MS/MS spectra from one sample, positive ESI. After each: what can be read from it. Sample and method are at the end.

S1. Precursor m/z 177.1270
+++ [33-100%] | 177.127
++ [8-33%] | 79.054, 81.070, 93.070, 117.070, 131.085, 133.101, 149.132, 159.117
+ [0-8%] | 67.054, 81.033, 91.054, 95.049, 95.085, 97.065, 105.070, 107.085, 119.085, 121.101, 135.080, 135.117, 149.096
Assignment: Composition C12H17O+; not identified further. Confidence 1.00. Observed at 263 s.
Peaks:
  m/z 67.054 C5H7+
  m/z 79.054 C6H7+ loss of C6H10O
  m/z 81.033 C5H5O+ loss of C7H12
  m/z 81.070 C6H9+ loss of C6H8O
  m/z 91.054 C7H7+ loss of C5H10O
  m/z 93.070 C7H9+ loss of C5H8O
  m/z 95.049 C6H7O+ loss of C6H10
  m/z 95.085 C7H11+ loss of C5H6O
  m/z 97.065 C6H9O+ loss of C6H8
  m/z 105.070 C8H9+ loss of C4H8O
  m/z 107.085 C8H11+ loss of C4H6O
  m/z 117.070 C9H9+ loss of C3H8O
  m/z 119.085 C9H11+ loss of C3H6O
  m/z 121.101 C9H13+ loss of C3H4O
  m/z 131.085 C10H11+ loss of C2H6O
  m/z 133.101 C10H13+ loss of C2H4O
  m/z 135.080 C9H11O+ loss of C3H6
  m/z 135.117 C10H15+ loss of C2H2O
  m/z 149.096 C10H13O+ loss of C2H4
  m/z 149.132 C11H17+ loss of CO
  m/z 159.117 C12H15+ loss of H2O
  m/z 177.127 C12H17O+ precursor

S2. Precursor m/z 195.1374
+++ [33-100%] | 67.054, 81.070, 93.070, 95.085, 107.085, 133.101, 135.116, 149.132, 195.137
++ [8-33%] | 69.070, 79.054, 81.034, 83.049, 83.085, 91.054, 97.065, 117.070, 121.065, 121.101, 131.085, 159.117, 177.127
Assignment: Composition C12H19O2+; not identified further. Confidence 1.00. Observed at 263 s.
Peaks:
  m/z 67.054 C5H7+
  m/z 69.070 C5H9+
  m/z 79.054 C6H7+
  m/z 81.034 C5H5O+
  m/z 81.070 C6H9+
  m/z 83.049 C5H7O+
  m/z 83.085 C6H11+
  m/z 91.054 C7H7+
  m/z 93.070 C7H9+
  m/z 95.085 C7H11+
  m/z 97.065 C6H9O+ loss of C6H10O
  m/z 107.085 C8H11+ loss of C4H8O2
  m/z 117.070 C9H9+ loss of C3H10O2
  m/z 121.065 C8H9O+ loss of C4H10O
  m/z 121.101 C9H13+ loss of C3H6O2
  m/z 131.085 C10H11+ loss of C2H8O2
  m/z 133.101 C10H13+ loss of C2H6O2
  m/z 135.116 C10H15+ loss of C2H4O2
  m/z 149.132 C11H17+ loss of CH2O2
  m/z 159.117 C12H15+ loss of 2 H2O
  m/z 177.127 C12H17O+ loss of H2O
  m/z 195.137 C12H19O2+ precursor

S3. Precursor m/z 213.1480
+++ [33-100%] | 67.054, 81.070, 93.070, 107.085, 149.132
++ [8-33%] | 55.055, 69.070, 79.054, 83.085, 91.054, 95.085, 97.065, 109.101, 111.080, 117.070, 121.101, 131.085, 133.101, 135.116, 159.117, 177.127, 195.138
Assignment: Composition C12H21O3+; not identified further. Confidence 1.00. Observed at 263 s.
Peaks:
  m/z 55.055 C4H7+
  m/z 67.054 C5H7+
  m/z 69.070 C5H9+
  m/z 79.054 C6H7+
  m/z 81.070 C6H9+
  m/z 83.085 C6H11+
  m/z 91.054 C7H7+
  m/z 93.070 C7H9+
  m/z 95.085 C7H11+
  m/z 97.065 C6H9O+
  m/z 107.085 C8H11+
  m/z 109.101 C8H13+
  m/z 111.080 C7H11O+
  m/z 117.070 C9H9+ loss of C3H12O3
  m/z 121.101 C9H13+ loss of C3H8O3
  m/z 131.085 C10H11+ loss of C2H10O3
  m/z 133.101 C10H13+ loss of C2H8O3
  m/z 135.116 C10H15+ loss of C2H6O3
  m/z 149.132 C11H17+ loss of CH2O2 + H2O
  m/z 159.117 C12H15+ loss of 3 H2O
  m/z 177.127 C12H17O+ loss of 2 H2O
  m/z 195.138 C12H19O2+ loss of H2O

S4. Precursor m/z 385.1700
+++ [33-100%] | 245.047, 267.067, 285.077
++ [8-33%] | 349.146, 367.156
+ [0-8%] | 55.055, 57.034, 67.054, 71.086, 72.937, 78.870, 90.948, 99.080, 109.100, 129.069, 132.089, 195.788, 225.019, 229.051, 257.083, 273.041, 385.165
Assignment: No confident match or formula. Observed at 264 s.

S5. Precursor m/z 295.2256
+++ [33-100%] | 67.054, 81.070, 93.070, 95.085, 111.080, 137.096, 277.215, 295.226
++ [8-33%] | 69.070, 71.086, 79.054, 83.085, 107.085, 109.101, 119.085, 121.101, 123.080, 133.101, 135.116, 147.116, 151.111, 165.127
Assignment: Composition C18H31O3+; not identified further. Confidence 1.00. Observed at 264 s.
Peaks:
  m/z 67.054 C5H7+
  m/z 69.070 C5H9+
  m/z 71.086 C5H11+
  m/z 79.054 C6H7+
  m/z 81.070 C6H9+
  m/z 83.085 C6H11+
  m/z 93.070 C7H9+
  m/z 95.085 C7H11+
  m/z 107.085 C8H11+
  m/z 109.101 C8H13+
  m/z 111.080 C7H11O+
  m/z 119.085 C9H11+
  m/z 121.101 C9H13+
  m/z 123.080 C8H11O+
  m/z 133.101 C10H13+
  m/z 135.116 C10H15+
  m/z 137.096 C9H13O+
  m/z 147.116 C11H15+
  m/z 151.111 C10H15O+
  m/z 165.127 C11H17O+
  m/z 277.215 C18H29O2+ loss of H2O
  m/z 295.226 C18H31O3+ precursor

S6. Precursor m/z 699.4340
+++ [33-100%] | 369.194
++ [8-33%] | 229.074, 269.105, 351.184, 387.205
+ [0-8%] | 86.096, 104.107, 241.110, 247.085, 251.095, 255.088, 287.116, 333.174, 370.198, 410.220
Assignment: Unknown. Observed at 265 s.

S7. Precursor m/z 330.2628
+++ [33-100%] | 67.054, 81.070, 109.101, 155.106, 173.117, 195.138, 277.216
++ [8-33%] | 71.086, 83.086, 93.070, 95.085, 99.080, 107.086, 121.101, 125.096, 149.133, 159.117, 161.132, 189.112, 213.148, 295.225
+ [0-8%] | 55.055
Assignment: Ion C18H36NO4+, likely [M+NH4]+ of C18H32O4; structure open. Confidence 0.96. Observed at 265 s.
Peaks:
  m/z 55.055 C4H7+
  m/z 67.054 C5H7+
  m/z 71.086 C5H11+
  m/z 81.070 C6H9+
  m/z 83.086 C6H11+
  m/z 93.070 C7H9+
  m/z 95.085 C7H11+
  m/z 99.080 C6H11O+
  m/z 107.086 C8H11+
  m/z 109.101 C8H13+
  m/z 121.101 C9H13+
  m/z 125.096 C8H13O+
  m/z 149.133 C11H17+
  m/z 155.106 C9H15O2+
  m/z 159.117 C12H15+
  m/z 161.132 C12H17+
  m/z 173.117 C9H17O3+
  m/z 189.112 C9H17O4+
  m/z 213.148 C12H21O3+
  m/z 277.216 C18H29O2+ loss of 2 H2O + NH3
  m/z 295.225 C18H31O3+ loss of H2O + NH3

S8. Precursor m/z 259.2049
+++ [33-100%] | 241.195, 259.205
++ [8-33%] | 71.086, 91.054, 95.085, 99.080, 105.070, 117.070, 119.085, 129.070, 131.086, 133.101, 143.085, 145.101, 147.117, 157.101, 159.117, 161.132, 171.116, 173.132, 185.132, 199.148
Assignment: Composition C18H27O+; not identified further. Class: Fatty Acyls. Confidence 1.00. Observed at 265 s.
Peaks:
  m/z 71.086 C5H11+
  m/z 91.054 C7H7+
  m/z 95.085 C7H11+
  m/z 99.080 C6H11O+
  m/z 105.070 C8H9+
  m/z 117.070 C9H9+
  m/z 119.085 C9H11+
  m/z 129.070 C10H9+
  m/z 131.086 C10H11+
  m/z 133.101 C10H13+
  m/z 143.085 C11H11+
  m/z 145.101 C11H13+
  m/z 147.117 C11H15+
  m/z 157.101 C12H13+
  m/z 159.117 C12H15+
  m/z 161.132 C12H17+ loss of C6H10O
  m/z 171.116 C13H15+ loss of C5H12O
  m/z 173.132 C13H17+ loss of C5H10O
  m/z 185.132 C14H17+ loss of C4H10O
  m/z 199.148 C15H19+ loss of C3H8O
  m/z 241.195 C18H25+ loss of H2O
  m/z 259.205 C18H27O+ precursor

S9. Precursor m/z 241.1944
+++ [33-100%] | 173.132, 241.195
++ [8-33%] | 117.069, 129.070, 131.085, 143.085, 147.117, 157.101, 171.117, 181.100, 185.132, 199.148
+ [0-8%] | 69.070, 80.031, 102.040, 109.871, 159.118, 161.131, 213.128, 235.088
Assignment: Composition C18H25+; not identified further. Confidence 0.99. Co-elutes with S8, which gives this ion as a fragment: possibly formed in the source. Observed at 266 s.
Peaks:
  m/z 69.070 C5H9+
  m/z 117.069 C9H9+
  m/z 129.070 C10H9+
  m/z 131.085 C10H11+
  m/z 143.085 C11H11+ loss of C7H14
  m/z 147.117 C11H15+ loss of C7H10
  m/z 157.101 C12H13+ loss of C6H12
  m/z 161.131 C12H17+ loss of C6H8
  m/z 171.117 C13H15+ loss of C5H10
  m/z 173.132 C13H17+ loss of C5H8
  m/z 185.132 C14H17+ loss of C4H8
  m/z 199.148 C15H19+ loss of C3H6
  m/z 241.195 C18H25+ precursor

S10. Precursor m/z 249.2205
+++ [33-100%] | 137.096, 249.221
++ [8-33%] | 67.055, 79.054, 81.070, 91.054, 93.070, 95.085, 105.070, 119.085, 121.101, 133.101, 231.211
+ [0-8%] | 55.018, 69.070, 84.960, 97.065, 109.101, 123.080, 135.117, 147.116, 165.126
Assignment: Composition C17H29O+; not identified further. Confidence 0.99. Observed at 266 s.
Peaks:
  m/z 55.018 C3H3O+
  m/z 67.055 C5H7+
  m/z 69.070 C5H9+
  m/z 79.054 C6H7+
  m/z 81.070 C6H9+
  m/z 91.054 C7H7+
  m/z 93.070 C7H9+
  m/z 95.085 C7H11+
  m/z 97.065 C6H9O+
  m/z 105.070 C8H9+
  m/z 109.101 C8H13+
  m/z 119.085 C9H11+
  m/z 121.101 C9H13+
  m/z 123.080 C8H11O+
  m/z 133.101 C10H13+
  m/z 135.117 C10H15+
  m/z 137.096 C9H13O+
  m/z 147.116 C11H15+
  m/z 165.126 C11H17O+ loss of C6H12
  m/z 231.211 C17H27+ loss of H2O
  m/z 249.221 C17H29O+ precursor

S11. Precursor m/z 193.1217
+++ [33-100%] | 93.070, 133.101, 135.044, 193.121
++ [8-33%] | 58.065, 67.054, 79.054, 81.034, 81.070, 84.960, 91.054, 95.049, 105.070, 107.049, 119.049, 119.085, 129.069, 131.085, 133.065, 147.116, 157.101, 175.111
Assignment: Composition C12H17O2+; not identified further. Confidence 0.98. Observed at 268 s.
Structure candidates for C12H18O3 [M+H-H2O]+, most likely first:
  0.26 2-furan-octanoic acid, O=C(O)CCCCCCCc1ccco1
  0.05 Jasmonic acid, CCC=CCC1C(=O)CCC1CC(=O)O
  0.69 not listed
Peaks:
  m/z 67.054 C5H7+
  m/z 79.054 C6H7+
  m/z 81.034 C5H5O+
  m/z 81.070 C6H9+
  m/z 91.054 C7H7+
  m/z 93.070 C7H9+
  m/z 95.049 C6H7O+ loss of C6H10O
  m/z 105.070 C8H9+ loss of C4H8O2
  m/z 107.049 C7H7O+ loss of C5H10O
  m/z 119.049 C8H7O+ loss of C4H10O
  m/z 119.085 C9H11+ loss of C3H6O2
  m/z 129.069 C10H9+ loss of C2H8O2
  m/z 131.085 C10H11+ loss of C2H6O2
  m/z 133.065 C9H9O+ loss of C3H8O
  m/z 133.101 C10H13+ loss of C2H4O2
  m/z 135.044 C8H7O2+ loss of C4H10
  m/z 147.116 C11H15+ loss of CH2O2
  m/z 157.101 C12H13+ loss of 2 H2O
  m/z 175.111 C12H15O+ loss of H2O
  m/z 193.121 C12H17O2+ precursor

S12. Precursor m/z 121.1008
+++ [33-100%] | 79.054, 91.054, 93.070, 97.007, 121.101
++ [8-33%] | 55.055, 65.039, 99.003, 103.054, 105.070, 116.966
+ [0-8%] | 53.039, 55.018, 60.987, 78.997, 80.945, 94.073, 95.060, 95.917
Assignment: Composition C9H13+; not identified further. Confidence 1.00. Observed at 272 s.
Peaks:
  m/z 53.039 C4H5+ loss of C5H8
  m/z 55.055 C4H7+ loss of C5H6
  m/z 65.039 C5H5+ loss of C4H8
  m/z 79.054 C6H7+ loss of C3H6
  m/z 91.054 C7H7+ loss of C2H6
  m/z 93.070 C7H9+ loss of C2H4
  m/z 105.070 C8H9+ loss of CH4
  m/z 121.101 C9H13+ precursor

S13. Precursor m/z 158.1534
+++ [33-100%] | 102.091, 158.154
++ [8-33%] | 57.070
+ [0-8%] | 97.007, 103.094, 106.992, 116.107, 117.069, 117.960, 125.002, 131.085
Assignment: Ion C9H20NO+, likely [M+H]+ of C9H19NO; structure open. Confidence 0.98. Observed at 277 s.
Peaks:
  m/z 57.070 C4H9+
  m/z 102.091 C5H12NO+ loss of C4H8
  m/z 158.154 C9H20NO+ precursor

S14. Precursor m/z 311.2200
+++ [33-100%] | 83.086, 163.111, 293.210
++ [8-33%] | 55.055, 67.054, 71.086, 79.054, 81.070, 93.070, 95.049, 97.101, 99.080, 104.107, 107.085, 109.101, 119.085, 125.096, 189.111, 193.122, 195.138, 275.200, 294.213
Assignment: Composition C18H31O4+; not identified further. Confidence 1.00. Observed at 279 s.
Peaks:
  m/z 55.055 C4H7+
  m/z 67.054 C5H7+
  m/z 71.086 C5H11+
  m/z 79.054 C6H7+
  m/z 81.070 C6H9+
  m/z 83.086 C6H11+
  m/z 93.070 C7H9+
  m/z 95.049 C6H7O+
  m/z 97.101 C7H13+
  m/z 99.080 C6H11O+
  m/z 107.085 C8H11+
  m/z 109.101 C8H13+
  m/z 119.085 C9H11+
  m/z 125.096 C8H13O+
  m/z 163.111 C11H15O+
  m/z 189.111 C9H17O4+
  m/z 193.122 C12H17O2+
  m/z 195.138 C12H19O2+
  m/z 275.200 C18H27O2+ loss of 2 H2O
  m/z 293.210 C18H29O3+ loss of H2O

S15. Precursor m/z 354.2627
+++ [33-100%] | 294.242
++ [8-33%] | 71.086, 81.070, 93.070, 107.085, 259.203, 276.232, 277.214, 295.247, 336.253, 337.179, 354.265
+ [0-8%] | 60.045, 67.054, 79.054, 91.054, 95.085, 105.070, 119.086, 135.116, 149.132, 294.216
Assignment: Composition C20H36NO4+; not identified further. Confidence 1.00. Observed at 280 s.
Peaks:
  m/z 60.045 C2H6NO+
  m/z 71.086 C5H11+
  m/z 79.054 C6H7+
  m/z 81.070 C6H9+
  m/z 91.054 C7H7+
  m/z 93.070 C7H9+
  m/z 95.085 C7H11+
  m/z 105.070 C8H9+
  m/z 107.085 C8H11+
  m/z 119.086 C9H11+
  m/z 276.232 C18H30NO+ loss of C2H6O3
  m/z 294.242 C18H32NO2+ loss of C2H4O2
  m/z 336.253 C20H34NO3+ loss of H2O
  m/z 354.265 C20H36NO4+ precursor

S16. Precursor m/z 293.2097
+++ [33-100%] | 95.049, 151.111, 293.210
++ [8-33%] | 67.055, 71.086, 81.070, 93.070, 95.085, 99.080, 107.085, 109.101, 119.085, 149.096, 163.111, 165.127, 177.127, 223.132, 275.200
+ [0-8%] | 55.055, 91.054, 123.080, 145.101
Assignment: Composition C18H29O3+; not identified further. Confidence 1.00. May be an in-source fragment of S14. Observed at 280 s.
Peaks:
  m/z 55.055 C4H7+
  m/z 67.055 C5H7+
  m/z 71.086 C5H11+
  m/z 81.070 C6H9+
  m/z 91.054 C7H7+
  m/z 93.070 C7H9+
  m/z 95.049 C6H7O+
  m/z 95.085 C7H11+
  m/z 99.080 C6H11O+
  m/z 107.085 C8H11+
  m/z 109.101 C8H13+
  m/z 119.085 C9H11+
  m/z 123.080 C8H11O+
  m/z 145.101 C11H13+
  m/z 149.096 C10H13O+
  m/z 151.111 C10H15O+
  m/z 163.111 C11H15O+
  m/z 165.127 C11H17O+
  m/z 177.127 C12H17O+
  m/z 223.132 C13H19O3+ loss of C5H10
  m/z 275.200 C18H27O2+ loss of H2O
  m/z 293.210 C18H29O3+ precursor

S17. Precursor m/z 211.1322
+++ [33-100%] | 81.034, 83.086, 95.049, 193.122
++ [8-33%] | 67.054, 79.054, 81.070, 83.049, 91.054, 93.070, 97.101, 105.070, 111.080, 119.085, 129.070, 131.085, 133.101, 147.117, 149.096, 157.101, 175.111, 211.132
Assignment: Composition C12H19O3+; not identified further. Confidence 1.00. Observed at 281 s.
Peaks:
  m/z 67.054 C5H7+
  m/z 79.054 C6H7+
  m/z 81.034 C5H5O+
  m/z 81.070 C6H9+
  m/z 83.049 C5H7O+
  m/z 83.086 C6H11+
  m/z 91.054 C7H7+
  m/z 93.070 C7H9+
  m/z 95.049 C6H7O+
  m/z 97.101 C7H13+
  m/z 105.070 C8H9+
  m/z 111.080 C7H11O+
  m/z 119.085 C9H11+ loss of C3H8O3
  m/z 129.070 C10H9+ loss of C2H10O3
  m/z 131.085 C10H11+ loss of C2H8O3
  m/z 133.101 C10H13+ loss of C2H6O3
  m/z 147.117 C11H15+ loss of CH2O2 + H2O
  m/z 149.096 C10H13O+ loss of C2H6O2
  m/z 157.101 C12H13+ loss of 3 H2O
  m/z 175.111 C12H15O+ loss of 2 H2O
  m/z 193.122 C12H17O2+ loss of H2O
  m/z 211.132 C12H19O3+ precursor

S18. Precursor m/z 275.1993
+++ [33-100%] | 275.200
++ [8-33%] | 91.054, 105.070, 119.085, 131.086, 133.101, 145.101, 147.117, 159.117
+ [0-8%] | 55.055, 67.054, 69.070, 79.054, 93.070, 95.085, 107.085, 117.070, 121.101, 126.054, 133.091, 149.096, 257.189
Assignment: Composition C18H27O2+; not identified further. Class: Fatty Acyls. Confidence 1.00. Observed at 282 s.
Peaks:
  m/z 55.055 C4H7+
  m/z 67.054 C5H7+
  m/z 69.070 C5H9+
  m/z 79.054 C6H7+
  m/z 91.054 C7H7+
  m/z 93.070 C7H9+
  m/z 95.085 C7H11+
  m/z 105.070 C8H9+
  m/z 107.085 C8H11+
  m/z 117.070 C9H9+
  m/z 119.085 C9H11+
  m/z 121.101 C9H13+
  m/z 131.086 C10H11+
  m/z 133.101 C10H13+
  m/z 145.101 C11H13+
  m/z 147.117 C11H15+
  m/z 149.096 C10H13O+
  m/z 159.117 C12H15+
  m/z 257.189 C18H25O+ loss of H2O
  m/z 275.200 C18H27O2+ precursor

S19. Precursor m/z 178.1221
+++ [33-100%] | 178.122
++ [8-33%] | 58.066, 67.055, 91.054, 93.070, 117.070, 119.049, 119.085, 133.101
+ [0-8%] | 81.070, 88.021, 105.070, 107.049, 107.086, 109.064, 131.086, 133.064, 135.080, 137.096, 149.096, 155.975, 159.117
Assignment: Composition C11H16NO+; not identified further. Confidence 0.94. Observed at 284 s.
Peaks:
  m/z 58.066 C3H8N+
  m/z 67.055 C5H7+
  m/z 81.070 C6H9+ loss of C5H7NO
  m/z 91.054 C7H7+ loss of C4H9NO
  m/z 93.070 C7H9+ loss of C4H7NO
  m/z 105.070 C8H9+ loss of C3H7NO
  m/z 107.049 C7H7O+ loss of C4H9N
  m/z 107.086 C8H11+ loss of C3H5NO
  m/z 109.064 C7H9O+ loss of C4H7N
  m/z 117.070 C9H9+ loss of C2H7NO
  m/z 119.049 C8H7O+ loss of C3H9N
  m/z 119.085 C9H11+ loss of C2H5NO
  m/z 131.086 C10H11+ loss of CH5NO
  m/z 133.064 C9H9O+ loss of C2H7N
  m/z 133.101 C10H13+ loss of CH3NO
  m/z 135.080 C9H11O+ loss of C2H5N
  m/z 137.096 C9H13O+ loss of C2H3N
  m/z 149.096 C10H13O+ loss of CH3N
  m/z 178.122 C11H16NO+ precursor

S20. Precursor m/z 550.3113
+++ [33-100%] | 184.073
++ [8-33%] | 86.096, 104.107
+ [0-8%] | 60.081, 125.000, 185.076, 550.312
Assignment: Composition C26H49NO9P+; not identified further. Confidence 0.93. Observed at 284 s.
Peaks:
  m/z 86.096 C5H12N+
  m/z 104.107 C5H14NO+
  m/z 125.000 C2H6O4P+
  m/z 184.073 C5H15NO4P+
  m/z 550.312 C26H49NO9P+ precursor

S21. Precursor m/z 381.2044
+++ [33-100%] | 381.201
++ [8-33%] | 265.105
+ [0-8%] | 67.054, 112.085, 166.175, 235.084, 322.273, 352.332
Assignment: No confident match or formula. Observed at 287 s.

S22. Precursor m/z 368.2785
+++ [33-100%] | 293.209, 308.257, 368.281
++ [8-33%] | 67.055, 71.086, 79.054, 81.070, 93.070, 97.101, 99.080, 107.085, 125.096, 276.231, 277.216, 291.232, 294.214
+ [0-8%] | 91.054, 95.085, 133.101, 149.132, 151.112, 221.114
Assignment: Composition C21H38NO4+; not identified further. Confidence 0.98. Observed at 289 s.
Peaks:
  m/z 67.055 C5H7+
  m/z 71.086 C5H11+
  m/z 79.054 C6H7+
  m/z 81.070 C6H9+
  m/z 91.054 C7H7+
  m/z 93.070 C7H9+
  m/z 95.085 C7H11+
  m/z 97.101 C7H13+
  m/z 99.080 C6H11O+
  m/z 107.085 C8H11+
  m/z 125.096 C8H13O+
  m/z 133.101 C10H13+
  m/z 149.132 C11H17+
  m/z 151.112 C10H15O+
  m/z 276.231 C18H30NO+ loss of C3H8O3
  m/z 277.216 C18H29O2+ loss of C3H9NO2
  m/z 291.232 C19H31O2+ loss of C2H7NO2
  m/z 308.257 C19H34NO2+ loss of C2H4O2
  m/z 368.281 C21H38NO4+ precursor

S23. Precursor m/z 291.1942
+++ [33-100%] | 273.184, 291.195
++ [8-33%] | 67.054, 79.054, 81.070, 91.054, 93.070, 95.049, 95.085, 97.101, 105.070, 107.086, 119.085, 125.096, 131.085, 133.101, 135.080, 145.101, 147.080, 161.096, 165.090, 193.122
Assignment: Composition C18H27O3+; not identified further. Confidence 1.00. Observed at 292 s.
Peaks:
  m/z 67.054 C5H7+
  m/z 79.054 C6H7+
  m/z 81.070 C6H9+
  m/z 91.054 C7H7+
  m/z 93.070 C7H9+
  m/z 95.049 C6H7O+
  m/z 95.085 C7H11+
  m/z 97.101 C7H13+
  m/z 105.070 C8H9+
  m/z 107.086 C8H11+
  m/z 119.085 C9H11+
  m/z 125.096 C8H13O+
  m/z 131.085 C10H11+
  m/z 133.101 C10H13+
  m/z 135.080 C9H11O+
  m/z 145.101 C11H13+
  m/z 147.080 C10H11O+
  m/z 161.096 C11H13O+
  m/z 165.090 C10H13O2+
  m/z 193.122 C12H17O2+ loss of C6H10O
  m/z 273.184 C18H25O2+ loss of H2O
  m/z 291.195 C18H27O3+ precursor

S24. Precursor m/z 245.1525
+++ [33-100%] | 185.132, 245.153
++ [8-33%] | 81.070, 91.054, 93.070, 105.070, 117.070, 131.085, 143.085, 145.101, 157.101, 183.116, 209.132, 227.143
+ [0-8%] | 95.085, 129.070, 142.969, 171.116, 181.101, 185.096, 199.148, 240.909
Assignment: Composition C16H21O2+; not identified further. Confidence 1.00. Observed at 292 s.
Peaks:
  m/z 81.070 C6H9+
  m/z 91.054 C7H7+
  m/z 93.070 C7H9+
  m/z 95.085 C7H11+
  m/z 105.070 C8H9+
  m/z 117.070 C9H9+
  m/z 129.070 C10H9+
  m/z 131.085 C10H11+
  m/z 143.085 C11H11+
  m/z 145.101 C11H13+
  m/z 157.101 C12H13+ loss of C4H8O2
  m/z 171.116 C13H15+ loss of C3H6O2
  m/z 181.101 C14H13+ loss of C2H8O2
  m/z 183.116 C14H15+ loss of C2H6O2
  m/z 185.096 C13H13O+ loss of C3H8O
  m/z 185.132 C14H17+ loss of C2H4O2
  m/z 199.148 C15H19+ loss of CH2O2
  m/z 209.132 C16H17+ loss of 2 H2O
  m/z 227.143 C16H19O+ loss of H2O
  m/z 245.153 C16H21O2+ precursor

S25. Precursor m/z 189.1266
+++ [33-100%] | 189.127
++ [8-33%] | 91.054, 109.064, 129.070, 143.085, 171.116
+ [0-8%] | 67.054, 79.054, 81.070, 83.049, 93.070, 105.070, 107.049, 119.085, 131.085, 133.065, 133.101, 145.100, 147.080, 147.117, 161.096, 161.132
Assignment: Composition C13H17O+; not identified further. Confidence 1.00. Observed at 292 s.
Peaks:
  m/z 67.054 C5H7+
  m/z 79.054 C6H7+
  m/z 81.070 C6H9+
  m/z 83.049 C5H7O+
  m/z 91.054 C7H7+ loss of C6H10O
  m/z 93.070 C7H9+ loss of C6H8O
  m/z 105.070 C8H9+ loss of C5H8O
  m/z 107.049 C7H7O+ loss of C6H10
  m/z 109.064 C7H9O+ loss of C6H8
  m/z 119.085 C9H11+ loss of C4H6O
  m/z 129.070 C10H9+ loss of C3H8O
  m/z 131.085 C10H11+ loss of C3H6O
  m/z 133.065 C9H9O+ loss of C4H8
  m/z 133.101 C10H13+ loss of C3H4O
  m/z 143.085 C11H11+ loss of C2H6O
  m/z 145.100 C11H13+ loss of C2H4O
  m/z 147.080 C10H11O+ loss of C3H6
  m/z 147.117 C11H15+ loss of C2H2O
  m/z 161.096 C11H13O+ loss of C2H4
  m/z 161.132 C12H17+ loss of CO
  m/z 171.116 C13H15+ loss of H2O
  m/z 189.127 C13H17O+ precursor

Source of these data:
Source: Mus musculus
Mass spectrometer: Q Exactive
Study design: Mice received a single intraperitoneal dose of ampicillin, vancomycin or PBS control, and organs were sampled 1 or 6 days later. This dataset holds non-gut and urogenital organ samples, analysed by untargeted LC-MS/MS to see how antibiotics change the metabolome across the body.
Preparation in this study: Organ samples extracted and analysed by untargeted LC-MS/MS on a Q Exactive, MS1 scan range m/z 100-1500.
Sex: female
Material: heart
Project: ABX 3D Mouse Plates 22-28
